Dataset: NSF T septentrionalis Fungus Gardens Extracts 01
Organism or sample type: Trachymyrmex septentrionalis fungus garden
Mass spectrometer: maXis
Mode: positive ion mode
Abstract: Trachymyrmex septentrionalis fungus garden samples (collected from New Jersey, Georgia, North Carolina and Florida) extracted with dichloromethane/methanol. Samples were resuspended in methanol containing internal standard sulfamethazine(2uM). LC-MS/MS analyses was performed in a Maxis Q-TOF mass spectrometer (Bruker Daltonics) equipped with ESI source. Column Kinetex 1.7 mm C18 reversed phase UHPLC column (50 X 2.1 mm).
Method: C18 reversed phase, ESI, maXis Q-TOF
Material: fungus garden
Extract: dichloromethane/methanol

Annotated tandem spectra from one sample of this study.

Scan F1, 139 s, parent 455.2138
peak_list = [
    (181.099, 6),
    (195.076, 10, "C9H11N2O3+"),
    (209.089, 3),
    (213.091, 5, "C14H13O2+"),
    (215.139, 100, "C10H19N2O3+"),
    (216.142, 14),
    (217.150, 5),
    (223.070, 3),
    (225.010, 3),
    (240.132, 3),
    (243.065, 3),
    (247.120, 4),
    (248.947, 3),
    (255.098, 3),
    (262.161, 3),
    (279.095, 3),
    (292.129, 8, "C14H18N3O4+ (loss of C6H13NO4)"),
    (299.062, 3),
    (302.141, 3),
    (357.051, 4),
    (359.156, 2),
    (360.130, 3)
]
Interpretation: Ion C20H31N4O8+, likely [M+H]+ of C20H30N4O8; structure open. Class: Polypeptides. (p = 0.91).
Ranked candidates: 0.20 CC(C)C(NC(=O)C1CCCN1C(=O)C(CCC(=O)O)NC(=O)C1CCC(=O)N1)C(=O)O as [M+H]+ (in silico); 0.03 CC(C)C(NC(=O)C1CCCN1C(=O)C(CCC(=O)O)NC(=O)C(N)CCC(=O)O)C(=O)O as [M+H-H2O]+ (in silico); 0.77 none of these

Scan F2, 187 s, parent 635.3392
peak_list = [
    (195.114, 2),
    (211.142, 3),
    (217.118, 42, "C9H17N2O4+"),
    (294.180, 4, "C15H24N3O3+"),
    (296.161, 8, "C14H22N3O4+"),
    (314.171, 100, "C14H24N3O5+"),
    (315.174, 12),
    (316.177, 2),
    (391.233, 4),
    (419.230, 3),
    (427.254, 4)
]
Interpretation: Ion C30H47N6O9+, likely [M+H]+ of C30H46N6O9; structure open. Class: Polypeptides. (p = 0.92).
Ranked candidates for C30H46N6O9 [M+H]+: 0.13 CC(C)CC(NC(=O)C1CCCN1C(=O)C1CCC(=O)N1)C(=O)N1CCCC1C(=O)N1CCCC1C(=O)NC(C(=O)O)C(C)O (in silico); 0.03 CCC(C)C(NC(=O)C1CCCN1C(=O)C1CCC(=O)N1)C(=O)N1CCCC1C(=O)N1CCCC1C(=O)NC(C(=O)O)C(C)O (in silico); 0.84 none of these

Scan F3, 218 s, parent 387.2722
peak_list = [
    (178.118, 12),
    (205.132, 100, "C10H18N2NaO+ (loss of C10H18N2O)"),
    (206.094, 4),
    (206.129, 11, "C11H16N3O+ (loss of C9H20NNaO)"),
    (207.054, 3),
    (230.102, 2),
    (241.158, 2),
    (257.111, 2),
    (277.958, 3),
    (287.990, 3),
    (297.082, 2),
    (307.216, 2),
    (325.146, 2),
    (362.134, 3)
]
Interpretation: Composition C20H36N4NaO2+; not identified further. (p = 0.98)

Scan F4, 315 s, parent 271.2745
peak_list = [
    (240.232, 100, "C15H30NO+ (loss of CH5N)"),
    (241.235, 17),
    (254.248, 11, "C16H32NO+ (loss of NH3)")
]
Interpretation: Ion C16H35N2O+, likely [M+H]+ of C16H34N2O; structure open. (p = 1.00).
Ranked candidates for C16H34N2O [M+H]+: 0.30 N-[3-(methylamino)propyl]dodecanamide, CCCCCCCCCCCC(=O)NCCCNC; 0.07 N-(3-aminopropyl)-N-methyldodecanamide, CCCCCCCCCCCC(=O)N(C)CCCN; 0.63 none of these

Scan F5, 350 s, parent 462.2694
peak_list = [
    (173.083, 40, "C11H11NO+•"),
    (174.085, 6),
    (199.097, 4),
    (211.133, 11, "C12H19O3+"),
    (212.134, 3),
    (217.108, 95, "C10H17O5+"),
    (218.112, 10),
    (221.083, 4),
    (255.159, 66, "C14H23O4+"),
    (256.161, 7),
    (273.170, 7, "C14H25O5+ (loss of C8H15NO4)"),
    (274.173, 3),
    (300.032, 4),
    (327.150, 4),
    (328.084, 5),
    (345.154, 52, "C16H25O8+ (loss of C6H15NO)"),
    (346.160, 7),
    (401.217, 16, "C20H33O8+ (loss of C2H7NO)"),
    (402.221, 4),
    (445.242, 100, "C22H37O9+ (loss of NH3)"),
    (446.248, 23),
    (447.246, 4)
]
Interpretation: Composition C22H40NO9+; not identified further. Class: Carboxylic acids and derivatives. (p = 0.96)

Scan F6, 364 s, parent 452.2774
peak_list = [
    (181.158, 7, "C12H21O+"),
    (220.906, 8),
    (237.216, 12),
    (240.228, 8),
    (273.180, 7),
    (280.128, 9),
    (280.263, 9, "C18H34NO+ (loss of C3H9O6P)"),
    (285.178, 9),
    (299.069, 9),
    (301.184, 8),
    (311.260, 100),
    (312.157, 10, "C12H27NO6P+ (loss of C9H16O)"),
    (312.266, 28),
    (319.091, 8),
    (348.065, 12),
    (353.240, 7),
    (362.136, 7),
    (367.122, 7),
    (378.054, 8),
    (390.992, 8),
    (396.307, 11),
    (408.049, 7)
]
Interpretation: LPE 16:1, C21H42NO7P, [M+H]+; lysophosphatidylethanolamine by its class-specific fragments.

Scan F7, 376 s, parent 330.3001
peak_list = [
    (198.089, 4),
    (228.943, 4),
    (238.256, 4),
    (241.004, 4),
    (248.196, 4),
    (253.203, 7),
    (256.194, 6),
    (256.263, 100, "C16H34NO+ (loss of C3H6O2)"),
    (256.318, 5),
    (257.269, 5),
    (258.266, 5),
    (259.203, 4),
    (268.264, 38, "C17H34NO+ (loss of C2H6O2)"),
    (270.277, 5),
    (271.290, 6),
    (277.125, 5),
    (297.006, 7),
    (298.055, 6),
    (301.127, 7),
    (312.324, 4),
    (314.216, 4),
    (315.128, 6)
]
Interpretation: Composition C19H40NO3+; not identified further. (p = 0.94)

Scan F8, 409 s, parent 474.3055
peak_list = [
    (175.078, 4),
    (175.114, 3),
    (193.123, 12, "C12H17O2+"),
    (211.134, 100, "C12H19O3+"),
    (212.138, 11),
    (221.079, 6),
    (229.144, 44, "C12H21O4+"),
    (230.145, 10),
    (248.114, 5),
    (285.102, 5),
    (303.109, 4),
    (321.168, 4),
    (329.236, 4),
    (339.186, 10),
    (340.184, 3),
    (357.190, 3),
    (413.150, 16),
    (414.152, 2),
    (421.260, 2),
    (439.268, 7, "C24H39O7+ (loss of H2O + NH3)"),
    (440.270, 3),
    (457.276, 3)
]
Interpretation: Ion C24H44NO8+, likely [M+NH4]+ of C24H40O8; structure open. (p = 0.94).
Ranked candidates for C24H40O8 [M+NH4]+: 0.12 O=C1CCCCC(=O)OCCCCCCOC(=O)CCCCC(=O)OCCCCCCO1 (in silico); 0.88 none of these

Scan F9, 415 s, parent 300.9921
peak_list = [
    (165.978, 7, "C7H4NS2+ (loss of C7H5NS)"),
    (166.982, 2),
    (167.975, 2),
    (197.950, 1, "C7H4NS3+ (loss of C7H5N)"),
    (198.038, 1, "C12H8NS+ (loss of C2HNS2)"),
    (224.039, 1, "C13H8N2S+•"),
    (225.049, 2, "C13H9N2S+ (loss of CS2)"),
    (237.046, 1),
    (242.008, 1, "C13H8NS2+ (loss of CHNS)"),
    (257.024, 1),
    (267.004, 3),
    (268.014, 5),
    (269.019, 4, "C14H9N2S2+ (loss of S)"),
    (270.018, 1),
    (300.992, 100, "C14H9N2S3+ precursor")
]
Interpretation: Ion C14H9N2S3+, likely [M+H]+ of C14H8N2S3; structure open. Class: Benzothiazoles. (p = 0.98).
Ranked candidates for C14H8N2S3 [M+H]+: 0.04 1-isothiocyanato-4-(4-isothiocyanatophenyl)sulfanylbenzene, S=C=Nc1ccc(Sc2ccc(N=C=S)cc2)cc1; 0.03 2-(1,3-benzothiazol-2-ylsulfanyl)-1,3-benzothiazole, c1ccc2sc(Sc3nc4ccccc4s3)nc2c1; 0.03 1-isothiocyanato-2-(2-isothiocyanatophenyl)sulfanylbenzene, S=C=Nc1ccccc1Sc1ccccc1N=C=S; 0.03 3-(1,3-benzothiazol-2-yl)-1,3-benzothiazole-2-thione, S=c1sc2ccccc2n1-c1nc2ccccc2s1; 0.03 2-(4-isothiocyanatophenyl)sulfanyl-1,3-benzothiazole, S=C=Nc1ccc(Sc2nc3ccccc3s2)cc1; 0.84 none of these

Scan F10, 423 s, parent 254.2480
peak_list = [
    (172.170, 100, "C10H22NO+ (loss of C6H10)"),
    (173.055, 4),
    (173.174, 22),
    (173.214, 4),
    (174.173, 6),
    (182.106, 3),
    (193.009, 7),
    (254.248, 44, "C16H32NO+ precursor")
]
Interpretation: Composition C16H32NO+; not identified further. (p = 0.98).
Ranked candidates for C16H31NO [M+H]+: 0.20 N-cyclohexyldecanamide, CCCCCCCCCC(=O)NC1CCCCC1; 0.80 none of these

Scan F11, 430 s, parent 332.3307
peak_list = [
    (240.268, 100, "C16H34N+ (loss of C7H8)"),
    (241.274, 13),
    (330.319, 2),
    (332.331, 50, "C23H42N+ precursor")
]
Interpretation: Benzyl-dimethyl-tetradecylammonium, CCCCCCCCCCCCCC[N+](C)(C)Cc1ccccc1 or a close isomer (C23H42N, [M]+). Class: Benzene and substituted derivatives. (p = 0.97).
Ranked candidates for C23H42N [M]+: 0.97 Benzyl-dimethyl-tetradecylammonium, CCCCCCCCCCCCCC[N+](C)(C)Cc1ccccc1; 0.03 none of these

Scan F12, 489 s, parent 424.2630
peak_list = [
    (195.115, 5),
    (202.078, 3),
    (205.164, 3),
    (222.196, 3),
    (223.112, 27, "C16H15O+"),
    (224.113, 5),
    (225.128, 15, "C16H17O+ (loss of C14H17N)"),
    (226.130, 3),
    (241.101, 3),
    (251.142, 100, "C18H19O+ (loss of C12H15N)"),
    (251.217, 3),
    (252.146, 32),
    (257.023, 3),
    (258.104, 3),
    (279.153, 3),
    (301.160, 23, "C22H21O+ (loss of C8H13N)"),
    (329.190, 32, "C24H25O+ (loss of C6H9N)"),
    (330.182, 4),
    (330.216, 3),
    (351.165, 3),
    (379.221, 4),
    (392.229, 3)
]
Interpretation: Ion C30H34NO+, likely [M+NH4]+ of C30H30O; structure open. (p = 0.91).
Ranked candidates for C30H30O [M+NH4]+: 0.29 2,4,6-tris(1-phenylethyl)phenol, CC(c1ccccc1)c1cc(C(C)c2ccccc2)c(O)c(C(C)c2ccccc2)c1; 0.08 2,3,6-tris(1-phenylethyl)phenol, CC(c1ccccc1)c1ccc(C(C)c2ccccc2)c(C(C)c2ccccc2)c1O; 0.07 2,4,5-tris(1-phenylethyl)phenol, CC(c1ccccc1)c1cc(C(C)c2ccccc2)c(C(C)c2ccccc2)cc1O; 0.56 none of these
